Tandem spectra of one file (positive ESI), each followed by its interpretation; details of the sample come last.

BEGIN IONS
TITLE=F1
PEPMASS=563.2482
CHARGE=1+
163.000 3 C6H4NaO4+
199.022 15
217.031 4 C6H10NaO7+
347.221 2
387.214 41 C21H32NaO5+ (C6H8O6 lost)
388.218 10
389.228 3 C21H34NaO5+ (C6H6O6 lost)
405.221 3
563.247 100 C27H40NaO11+ (precursor)
END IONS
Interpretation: C27H40NaO11+; most likely C27H40O11 as [M+Na]+. No structure assigned. RT = 611 s.
Candidates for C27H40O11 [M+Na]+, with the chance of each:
Tetrahydroaldosterone-3-glucuronide, CC12CCC(OC3OC(C(=O)O)C(O)C(O)C3O)CC1CCC1C2C2CC3(C(O)O2)C(C(=O)CO)CCC13 0.16
CC12CCC(O)CC1CCC1C2C(=O)CC2(C)C1CCC2(O)C(=O)COC1OC(C(=O)O)C(O)C(O)C1O 0.12
not listed 0.72

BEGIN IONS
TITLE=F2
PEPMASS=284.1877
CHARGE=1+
60.081 8 C3H10N+
67.054 5 C5H7+
81.070 8 C6H9+
85.029 100 C4H5O2+ (C11H21NO2 lost)
86.032 7
95.086 18 C7H11+ (C8H15NO4 lost)
144.102 5 C7H14NO2+ (C8H12O2 lost)
225.113 8 C12H17O4+ (C3H9N lost)
284.185 20 C15H26NO4+ (precursor)
END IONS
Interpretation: Fragments are those of a acylcarnitine. Mass fits CAR 8:2, C15H25NO4, as [M+H]+. RT = 537 s

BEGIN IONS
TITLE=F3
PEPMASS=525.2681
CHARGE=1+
141.019 10 C6H5O4+
161.095 9 C11H13O+
253.196 14 C19H25+
271.206 17 C19H27O+
283.206 12 C20H27O+
295.205 24 C21H27O+
301.216 9 C20H29O2+
313.217 41 C21H29O2+
314.219 8
331.227 100 C21H31O3+ (C6H10O7 lost)
332.230 19
349.238 43 C21H33O4+ (C6H8O6 lost)
350.241 9
489.248 14 C27H37O8+ (2 H2O lost)
END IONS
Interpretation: C27H41O10+; most likely C27H40O10 as [M+H]+. No structure assigned. Class: Steroids and steroid derivatives. RT = 579 s.
Candidates, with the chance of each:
CC12CC(=O)C3C(CCC4CC(OC5OC(C(=O)O)C(O)C(O)C5O)CCC43C)C1CCC2C(=O)CO as [M+H]+ 0.17
Cortolone-3-glucuronide, CC12CC(OC3OC(C(=O)O)C(O)C(O)C3O)CCC1CCC1C2C(=O)CC2(C)C1CCC2(O)C(O)CO as [M+H-H2O]+ 0.11
CC12CC(=O)C3C(CCC4CC(O)CCC43C)C1CCC2C(=O)COC1OC(C(=O)O)C(O)C(O)C1O as [M+H]+ 0.10
not listed 0.62

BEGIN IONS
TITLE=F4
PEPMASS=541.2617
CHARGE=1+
85.029 8 C4H5O2+
113.024 11 C5H5O3+
141.019 12 C6H5O4+
149.133 16 C11H17+
159.028 10 C6H7O5+
269.191 8 C19H25O+
311.201 16 C21H27O2+
329.212 67 C21H29O3+
330.215 13
347.222 100 C21H31O4+ (C6H10O7 lost)
348.225 19
365.233 87 C21H33O5+ (C6H8O6 lost)
366.236 18
497.043 18
END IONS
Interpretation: C27H41O11+; most likely C27H40O11 as [M+H]+. No structure assigned. RT = 627 s.
Candidates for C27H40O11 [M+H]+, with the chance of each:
CC12CCC(OC3OC(C(=O)O)C(O)C(O)C3O)CC1CCC1C2C(=O)CC2(C)C1CCC2(O)C(=O)CO 0.39
CC12CCC(O)CC1CCC1C2C(=O)CC2(C)C1CCC2(O)C(=O)COC1OC(C(=O)O)C(O)C(O)C1O 0.25
not listed 0.36

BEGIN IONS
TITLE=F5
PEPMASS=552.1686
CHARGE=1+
81.033 9 C5H5O+
123.044 9 C7H7O2+
135.044 100 C8H7O2+
136.048 6
137.060 7 C8H9O2+
173.059 14 C11H9O2+
175.074 8 C11H11O2+
191.070 7 C11H11O3+
203.071 24 C12H11O3+
233.081 34 C13H13O4+
339.122 7 C20H19O5+
375.178 54 C21H27O6+ (C4H3NO7 lost)
375.252 10
376.180 13
END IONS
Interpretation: C25H30NO13+; most likely C25H26O13 as [M+NH4]+. No structure assigned. RT = 652 s

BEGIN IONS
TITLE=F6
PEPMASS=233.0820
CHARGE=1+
115.054 100 C9H7+ (C4H6O4 lost)
116.058 11
117.070 7 C9H9+ (C4H4O4 lost)
127.054 12 C10H7+ (C3H6O4 lost)
128.061 6
135.043 4 C8H7O2+ (C5H6O2 lost)
143.049 39 C10H7O+ (C3H6O3 lost)
145.065 15 C10H9O+ (C3H4O3 lost)
155.049 5 C11H7O+ (C2H6O3 lost)
155.061 7
173.060 57 C11H9O2+ (C2H4O2 lost)
174.064 4
185.060 31 C12H9O2+ (CH4O2 lost)
186.062 5
END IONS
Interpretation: Ion formula C13H13O4+; adduct and structure open. RT = 622 s

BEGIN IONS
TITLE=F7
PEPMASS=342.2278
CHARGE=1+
60.081 17 C3H10N+
67.054 6 C5H7+
71.049 6 C4H7O+
81.070 14 C6H9+
85.028 100 C4H5O2+
93.070 7 C7H9+
95.085 20 C7H11+
121.101 7 C9H13+
123.117 6 C9H15+
135.117 5 C10H15+
144.102 6 C7H14NO2+ (C11H18O3 lost)
163.112 6 C11H15O+ (C7H17NO4 lost)
181.122 7 C11H17O2+ (C7H15NO3 lost)
342.228 56 C18H32NO5+ (precursor)
END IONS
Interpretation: CAR 11:2;O, C18H31NO5, [M+H]+; acylcarnitine by its class-specific fragments. RT = 549 s

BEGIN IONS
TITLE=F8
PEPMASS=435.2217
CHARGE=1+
71.085 23 C5H11+
81.069 13 C6H9+
85.028 12 C4H5O2+
85.101 19 C6H13+
95.085 27 C7H11+
99.080 27 C6H11O+
107.085 14 C8H11+
113.096 53 C7H13O+
139.112 33 C9H15O+
141.018 29 C6H5O4+
205.158 14 C14H21O+
223.169 100 C14H23O2+
224.172 14
241.179 25 C14H25O3+ (C6H10O7 lost)
END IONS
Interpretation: C20H35O10+; most likely C20H34O10 as [M+H]+. No structure assigned. Class: Fatty Acyls. RT = 614 s

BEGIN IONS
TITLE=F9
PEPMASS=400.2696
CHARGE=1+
60.081 6 C3H10N+
67.054 6 C5H7+
79.054 10 C6H7+
81.070 7 C6H9+
85.028 18 C4H5O2+
93.070 15 C7H9+
95.086 11 C7H11+
97.065 6 C6H9O+
105.070 7 C8H9+
119.086 8 C9H11+
121.101 22 C9H13+
133.100 5 C10H13+
161.132 16 C12H17+
400.269 100 C21H38NO6+ (precursor)
END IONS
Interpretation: acylcarnitine; CAR 14:2;O2; C21H37NO6; [M+H]+. Only the carbons, unsaturation and extra oxygens of the chain are known. RT = 660 s

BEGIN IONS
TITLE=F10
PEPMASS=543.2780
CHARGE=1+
113.024 8 C5H5O3+
141.018 45 C6H5O4+
159.029 28 C6H7O5+
177.039 16 C6H9O6+
253.195 16 C19H25+
271.206 43 C19H27O+
272.209 8
295.206 9 C21H27O+
313.217 23 C21H29O2+
331.227 100 C21H31O3+
332.231 18
349.238 24 C21H33O4+ (C6H10O7 lost)
489.249 17 C27H37O8+ (3 H2O lost)
507.259 24 C27H39O9+ (2 H2O lost)
END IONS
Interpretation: C27H43O11+; most likely C27H42O11 as [M+H]+. No structure assigned. Class: Steroids and steroid derivatives. RT = 605 s.
Candidates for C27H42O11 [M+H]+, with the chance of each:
CC12CCC(OC3OC(C(=O)O)C(O)C(O)C3O)CC1CCC1C2C(=O)CC2(C)C1CCC2(O)C(O)CO 0.16
Cortolone-3-glucuronide, CC12CC(OC3OC(C(=O)O)C(O)C(O)C3O)CCC1CCC1C2C(=O)CC2(C)C1CCC2(O)C(O)CO 0.07
CC12CCC(O)CC1CCC1C2C(O)CC2(C)C1CCC2(O)C(=O)COC1OC(C(=O)O)C(O)C(O)C1O 0.04
not listed 0.73

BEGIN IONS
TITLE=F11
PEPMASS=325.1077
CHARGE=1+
71.049 6 C4H7O+
123.044 72 C7H7O2+
124.047 6
129.070 10 C10H9+ (C9H8O5 lost)
135.044 100 C8H7O2+ (C11H10O3 lost)
136.047 9
161.060 6 C10H9O2+ (C9H8O3 lost)
173.060 15 C11H9O2+ (C8H8O3 lost)
203.085 12 C16H11+ (C3H6O5 lost)
255.065 9 C15H11O4+ (C4H6O lost)
277.086 14 C18H13O3+ (CH4O2 lost)
289.085 6 C19H13O3+ (2 H2O lost)
307.098 9 C19H15O4+ (H2O lost)
325.109 6 C19H17O5+ (precursor)
END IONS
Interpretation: Ion formula C19H17O5+; adduct and structure open. RT = 621 s

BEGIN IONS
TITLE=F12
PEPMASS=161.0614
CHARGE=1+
65.039 9 C5H5+ (C5H4O2 lost)
68.997 9 C3HO2+ (C7H8 lost)
77.039 6 C6H5+ (C4H4O2 lost)
89.039 16 C7H5+ (C3H4O2 lost)
91.054 16 C7H7+ (C3H2O2 lost)
92.025 5
105.033 4 C7H5O+ (C3H4O lost)
105.044 8
105.069 10 C8H9+ (C2O2 lost)
115.054 100 C9H7+ (CH2O2 lost)
116.057 12
133.066 8 C9H9O+ (CO lost)
143.049 10 C10H7O+ (H2O lost)
161.061 21 C10H9O2+ (precursor)
END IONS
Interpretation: Ion formula C10H9O2+; adduct and structure open. RT = 621 s

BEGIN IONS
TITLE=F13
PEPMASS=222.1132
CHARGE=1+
79.054 13 C6H7+ (C6H9NO3 lost)
91.054 100 C7H7+ (C5H9NO3 lost)
92.058 5
104.063 4
105.069 10 C8H9+ (C4H7NO3 lost)
107.049 7 C7H7O+ (C5H9NO2 lost)
115.054 21 C9H7+ (C3H9NO3 lost)
117.070 12 C9H9+ (C3H7NO3 lost)
119.086 26 C9H11+ (C3H5NO3 lost)
128.061 5
129.069 5 C10H9+ (C2H7NO3 lost)
147.082 9 C10H11O+ (C2H5NO2 lost)
161.059 11 C10H9O2+ (C2H7NO lost)
173.059 5 C11H9O2+ (CH7NO lost)
END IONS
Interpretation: Ion formula C12H16NO3+; adduct and structure open. RT = 640 s

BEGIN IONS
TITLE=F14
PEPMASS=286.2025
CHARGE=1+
55.054 6 C4H7+
60.081 14 C3H10N+
85.028 100 C4H5O2+
86.032 8
97.102 10 C7H13+ (C8H15NO4 lost)
125.097 5 C8H13O+ (C7H15NO3 lost)
144.102 6 C7H14NO2+ (C8H14O2 lost)
227.129 11 C12H19O4+ (C3H9N lost)
286.202 15 C15H28NO4+ (precursor)
END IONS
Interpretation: Ion formula C15H28NO4+; adduct and structure open. RT = 623 s

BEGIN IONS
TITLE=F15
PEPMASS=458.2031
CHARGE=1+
151.075 100 C9H11O2+
152.079 8
247.132 20 C15H19O3+
265.144 29 C15H21O4+ (C6H11NO6 lost)
266.147 5
END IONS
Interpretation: C21H32NO10+; most likely C21H28O10 as [M+NH4]+. No structure assigned. RT = 595 s.
Candidates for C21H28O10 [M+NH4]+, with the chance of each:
gamma-CEHC glucuronide, Cc1c(OC2OC(C(=O)O)C(O)C(O)C2O)cc2c(c1C)OC(C)(CCC(=O)O)CC2 0.27
not listed 0.73

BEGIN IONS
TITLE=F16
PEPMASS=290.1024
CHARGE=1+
69.070 6 C5H9+
115.054 91 C9H7+ (C6H9NO5 lost)
116.057 12
117.070 4 C9H9+ (C6H7NO5 lost)
122.027 6
135.044 5 C8H7O2+ (C7H9NO3 lost)
143.049 33 C10H7O+ (C5H9NO4 lost)
144.053 4
171.044 16 C11H7O2+ (C4H9NO3 lost)
173.060 6 C11H9O2+ (C4H7NO3 lost)
201.055 100 C12H9O3+ (C3H7NO2 lost)
202.058 18
END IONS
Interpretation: Ion formula C15H16NO5+; adduct and structure open. Class: Carboxylic acids and derivatives. RT = 636 s

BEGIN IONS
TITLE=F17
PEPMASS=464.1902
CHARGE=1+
69.070 4 C5H9+
84.081 4 C5H10N+
86.096 5 C5H12N+
112.076 10 C6H10NO+
137.060 34 C8H9O2+
143.049 4 C10H7O+
161.059 4 C10H9O2+
171.045 4 C11H7O2+
175.075 5 C11H11O2+
203.070 86 C12H11O3+
204.074 8
288.159 85 C17H22NO3+ (C6H8O6 lost)
289.162 18
464.191 100 C23H30NO9+ (precursor)
END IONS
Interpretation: C23H30NO9+; most likely C23H29NO9 as [M+H]+. No structure assigned. Class: Organooxygen compounds. RT = 605 s.
Candidates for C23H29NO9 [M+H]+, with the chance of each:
COc1cc(C=CC=CC(=O)N2CCCCC2)ccc1OC1OC(C(=O)O)C(O)C(O)C1O (in silico) 0.21
COc1ccc(C=CC=CC(=O)N2CCCCC2)cc1OC1OC(C(=O)O)C(O)C(O)C1O (in silico) 0.03
not listed 0.76

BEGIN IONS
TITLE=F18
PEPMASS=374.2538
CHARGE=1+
60.081 7 C3H10N+
67.054 5 C5H7+
69.070 16 C5H9+
81.070 6 C6H9+
83.085 7 C6H11+
85.029 13 C4H5O2+
93.070 11 C7H9+
95.085 6 C7H11+
97.065 8 C6H9O+
107.086 8 C8H11+
109.101 7 C8H13+
135.117 12 C10H15+
171.139 6 C10H19O2+
374.254 100 C19H36NO6+ (precursor)
END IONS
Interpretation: Fragments are those of a acylcarnitine. Mass fits CAR 12:1;O2, C19H35NO6, as [M+H]+. RT = 624 s

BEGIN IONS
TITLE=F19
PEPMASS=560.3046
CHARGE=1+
141.018 57 C6H5O4+
159.029 19 C6H7O5+
177.039 14 C6H9O6+
253.195 15 C19H25+
271.206 16 C19H27O+
295.206 31 C21H27O+
301.216 11 C20H29O2+
313.217 69
314.220 18
331.227 100 C21H31O3+
332.231 23
349.238 46 C21H33O4+
367.248 20 C21H35O5+ (C6H11NO6 lost)
489.249 12 C27H37O8+ (H9NO3 lost)
END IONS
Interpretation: C27H46NO11+; most likely C27H42O11 as [M+NH4]+. No structure assigned. Class: Steroids and steroid derivatives. RT = 581 s.
Candidates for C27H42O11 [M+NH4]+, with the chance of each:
Cortolone-3-glucuronide, CC12CC(OC3OC(C(=O)O)C(O)C(O)C3O)CCC1CCC1C2C(=O)CC2(C)C1CCC2(O)C(O)CO 0.16
CC12CCC(OC3OC(C(=O)O)C(O)C(O)C3O)CC1CCC1C2C(=O)CC2(C)C1CCC2(O)C(O)CO 0.09
CC12CCC(O)CC1CCC1C2C(O)CC2(C)C1CCC2(O)C(=O)COC1OC(C(=O)O)C(O)C(O)C1O 0.08
not listed 0.67

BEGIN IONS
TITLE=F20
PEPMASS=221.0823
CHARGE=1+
91.054 15 C7H7+ (C5H6O4 lost)
105.070 7 C8H9+ (C4H4O4 lost)
115.054 100 C9H7+ (C3H6O4 lost)
116.058 12
127.054 10 C10H7+ (C2H6O4 lost)
143.049 34 C10H7O+ (C2H6O3 lost)
145.066 5 C10H9O+ (C2H4O3 lost)
155.060 6
161.060 80 C10H9O2+ (C2H4O2 lost)
162.063 8
173.060 41 C11H9O2+ (CH4O2 lost)
END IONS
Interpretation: Ion formula C12H13O4+; adduct and structure open. RT = 620 s

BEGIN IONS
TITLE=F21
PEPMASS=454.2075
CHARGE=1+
71.013 4 C3H3O2+
85.028 6 C4H5O2+
86.097 80 C5H12N+
87.100 4
112.076 7 C6H10NO+
113.024 7 C5H5O3+
141.017 9 C6H5O4+
149.060 5 C9H9O2+
168.138 6 C10H18NO+
193.087 4 C11H13O3+
278.175 100 C16H24NO3+ (C6H8O6 lost)
279.178 15
454.206 36 C22H32NO9+ (precursor)
END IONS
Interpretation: C22H32NO9+; most likely C22H31NO9 as [M+H]+. No structure assigned. Class: Organooxygen compounds. RT = 569 s.
Candidates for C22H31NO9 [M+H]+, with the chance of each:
O=C(O)C1OC(Oc2cc(CCCCC(=O)N3CCCCC3)ccc2O)C(O)C(O)C1O (in silico) 0.12
O=C(O)C1OC(Oc2ccc(CCCCC(=O)N3CCCCC3)cc2O)C(O)C(O)C1O (in silico) 0.10
not listed 0.78

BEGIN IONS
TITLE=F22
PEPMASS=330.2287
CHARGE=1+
60.081 8 C3H10N+
67.055 7 C5H7+
81.070 13 C6H9+
85.028 100 C4H5O2+
93.069 5 C7H9+
98.975 16
107.086 5 C8H11+
109.102 5 C8H13+
123.117 8 C9H15+
141.127 5 C9H17O+ (C8H15NO4 lost)
253.143 7 C14H21O4+ (C3H11NO lost)
291.117 20
300.120 15
330.228 56 C17H32NO5+ (precursor)
END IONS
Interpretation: [M+H]+ of CAR 10:1;O, C17H31NO5 (rule-based lipid annotation). RT = 606 s

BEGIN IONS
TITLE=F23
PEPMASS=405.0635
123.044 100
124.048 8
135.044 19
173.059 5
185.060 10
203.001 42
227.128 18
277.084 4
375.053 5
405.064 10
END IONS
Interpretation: Not annotated. RT = 627 s

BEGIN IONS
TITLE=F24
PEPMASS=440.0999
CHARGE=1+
123.044 100 C7H7O2+
131.049 20 C9H7O+
135.044 80 C8H7O2+
149.059 9 C9H9O2+
151.039 13 C8H7O3+
157.065 11 C11H9O+
161.060 22 C10H9O2+
173.060 22 C11H9O2+
185.059 12 C12H9O2+
187.076 20 C12H11O2+
203.001 78 C7H7O5S+
263.089 10
375.052 20 C18H15O7S+ (CH7NO2 lost)
405.064 39 C19H17O8S+ (H2O + NH3 lost)
END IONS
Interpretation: C19H22NO9S+; most likely C19H18O9S as [M+NH4]+. No structure assigned. Class: Furanoid lignans. RT = 627 s.
Candidates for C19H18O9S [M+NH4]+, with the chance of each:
O=S(=O)(O)Oc1ccc(C2OCC3C(c4ccc5c(c4)OCO5)OCC23)cc1O (in silico) 0.06
O=S(=O)(O)Oc1cc(C2OCC3C(c4ccc5c(c4)OCO5)OCC23)ccc1O (in silico) 0.05
not listed 0.89

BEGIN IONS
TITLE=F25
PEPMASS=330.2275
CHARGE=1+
55.054 5 C4H7+
60.081 19 C3H10N+
67.054 52 C5H7+
81.070 6 C6H9+
83.086 6 C6H11+
85.028 21 C4H5O2+
109.101 100 C8H13+
110.104 8
127.112 83 C8H15O+
128.114 7
144.102 6 C7H14NO2+ (C10H18O3 lost)
145.049 6 C6H9O4+ (C11H23NO lost)
271.155 5 C14H23O5+ (C3H9N lost)
330.228 75 C17H32NO5+ (precursor)
END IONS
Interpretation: C17H32NO5+; most likely C17H31NO5 as [M+H]+. No structure assigned. RT = 657 s

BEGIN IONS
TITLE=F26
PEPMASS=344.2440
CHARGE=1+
57.033 5 C3H5O+
60.081 14 C3H10N+
67.054 6 C5H7+
81.070 10 C6H9+
85.028 100 C4H5O2+
86.032 5
95.085 11 C7H11+
121.102 4 C9H13+
123.117 7 C9H15+
144.102 4 C7H14NO2+
267.160 4 C15H23O4+ (C3H11NO lost)
342.227 15
344.242 51 C18H34NO5+ (precursor)
END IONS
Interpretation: [M+H]+ of CAR 11:1;O, C18H33NO5 (rule-based lipid annotation). RT = 546 s

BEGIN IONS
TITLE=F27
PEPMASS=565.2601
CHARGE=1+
199.021 3 C6H8NaO6+
217.033 5
371.216 3 C21H32NaO4+ (C6H10O7 lost)
389.230 60 C21H34NaO5+ (C6H8O6 lost)
390.233 13
391.240 3
565.261 100 C27H42NaO11+ (precursor)
END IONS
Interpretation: C27H42NaO11+; most likely C27H42O11 as [M+Na]+. No structure assigned. Class: Steroids and steroid derivatives. RT = 578 s.
Candidates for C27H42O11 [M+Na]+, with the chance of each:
Cortolone-3-glucuronide, CC12CC(OC3OC(C(=O)O)C(O)C(O)C3O)CCC1CCC1C2C(=O)CC2(C)C1CCC2(O)C(O)CO 0.21
CC12CCC(O)CC1CCC1C2C(O)CC2(C)C1CCC2(O)C(=O)COC1OC(C(=O)O)C(O)C(O)C1O 0.11
CC12CCC(OC3OC(C(=O)O)C(O)C(O)C3O)CC1CCC1C2C(O)CC2(C)C1CCC2(O)C(=O)CO 0.08
CC12CC(=O)C(OC3OC(C(=O)O)C(O)C(O)C3O)CC1CCC1C2C(O)CC2(C)C1CCC2(O)CCO 0.05
not listed 0.55

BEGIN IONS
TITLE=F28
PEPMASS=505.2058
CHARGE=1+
85.028 5 C4H5O2+
113.023 4 C5H5O3+
141.018 21 C6H5O4+
147.044 26 C9H7O2+
159.030 5 C6H7O5+
213.092 7 C14H13O2+
293.153 16 C20H21O2+
311.164 18 C20H23O3+ (C6H10O7 lost)
329.175 100 C20H25O4+ (C6H8O6 lost)
330.178 20
END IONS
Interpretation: C26H33O10+; most likely C26H32O10 as [M+H]+. No structure assigned. RT = 596 s

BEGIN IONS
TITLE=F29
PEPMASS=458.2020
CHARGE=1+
85.028 5 C4H5O2+
141.018 10 C6H5O4+
151.075 100 C9H11O2+
152.079 9
175.076 4 C11H11O2+
247.133 16 C15H19O3+
265.144 30 C15H21O4+ (C6H11NO6 lost)
266.147 6
458.202 7 C21H32NO10+ (precursor)
END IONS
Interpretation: C21H32NO10+; most likely C21H28O10 as [M+NH4]+. No structure assigned. RT = 557 s.
Candidates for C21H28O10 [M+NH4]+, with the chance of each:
gamma-CEHC glucuronide, Cc1c(OC2OC(C(=O)O)C(O)C(O)C2O)cc2c(c1C)OC(C)(CCC(=O)O)CC2 0.39
not listed 0.61

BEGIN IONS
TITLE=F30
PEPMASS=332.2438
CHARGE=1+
57.033 5 C3H5O+
60.081 10 C3H10N+
69.070 5 C5H9+
85.028 100 C4H5O2+
86.032 7
255.160 11 C14H23O4+ (C3H11NO lost)
332.243 59 C17H34NO5+ (precursor)
END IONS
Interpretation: [M+H]+ of CAR 10:0;O, C17H33NO5 (rule-based lipid annotation). RT = 534 s

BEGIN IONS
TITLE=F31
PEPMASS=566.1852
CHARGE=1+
81.033 15 C5H5O+
113.023 6 C5H5O3+
135.044 100 C8H7O2+
136.047 12
137.060 28 C8H9O2+
141.019 6 C6H5O4+
173.059 10 C11H9O2+
203.070 36 C12H11O3+
205.087 12 C12H13O3+
233.081 43 C13H13O4+
234.084 6
235.096 5 C13H15O4+
393.097 7
411.129 10 C19H23O10+ (C7H9NO3 lost)
END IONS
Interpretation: C26H32NO13+; most likely C26H28O13 as [M+NH4]+. No structure assigned. RT = 670 s

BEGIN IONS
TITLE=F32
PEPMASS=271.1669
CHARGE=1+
55.054 44 C4H7+
83.060 12 C4H7N2+ (C9H16O4 lost)
84.044 84 C4H6NO+ (C9H17NO3 lost)
85.029 12 C4H5O2+ (C9H18N2O2 lost)
85.048 5
97.101 17 C7H13+ (C6H10N2O4 lost)
101.071 12 C4H9N2O+ (C9H14O3 lost)
125.097 5 C8H13O+ (C5H10N2O3 lost)
129.066 11 C5H9N2O2+ (C8H14O2 lost)
130.050 100 C5H8NO3+ (C8H15NO lost)
131.054 5
142.123 9 C8H16NO+ (C5H7NO3 lost)
147.076 16 C5H11N2O3+ (C8H12O lost)
END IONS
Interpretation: C13H23N2O4+; most likely C13H22N2O4 as [M+H]+. No structure assigned. RT = 549 s

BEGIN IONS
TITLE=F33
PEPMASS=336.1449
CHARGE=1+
85.028 100 C4H5O2+
91.054 7 C7H7+
125.023 31 C6H5O3+
175.040 7 C10H7O3+ (C7H15NO3 lost)
193.050 13 C10H9O4+ (C7H13NO2 lost)
277.071 15 C14H13O6+ (C3H9N lost)
336.145 30 C17H22NO6+ (precursor)
END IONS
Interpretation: Ion formula C17H22NO6+; adduct and structure open. RT = 543 s

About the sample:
Organism or sample type: Homo sapiens
Mass spectrometer: impact II
Preparation in this study: Standard mixture and urine analysed by reversed-phase LC, positive electrospray ionization, Bruker impact II QTOF, data-dependent acquisition; high and low sample amounts, triplicate injections.
Method: reversed-phase, positive mode
Material: urine
Dose: High concentration
Project: MetaboLights MTBLS1572 - GNPS Comparison of Full-Scan, Data-Dependent, and Data-Independent Acquisition Modes in Liquid Chromatography-Mass Spectrometry Based Untargeted Metabolomics.
Repository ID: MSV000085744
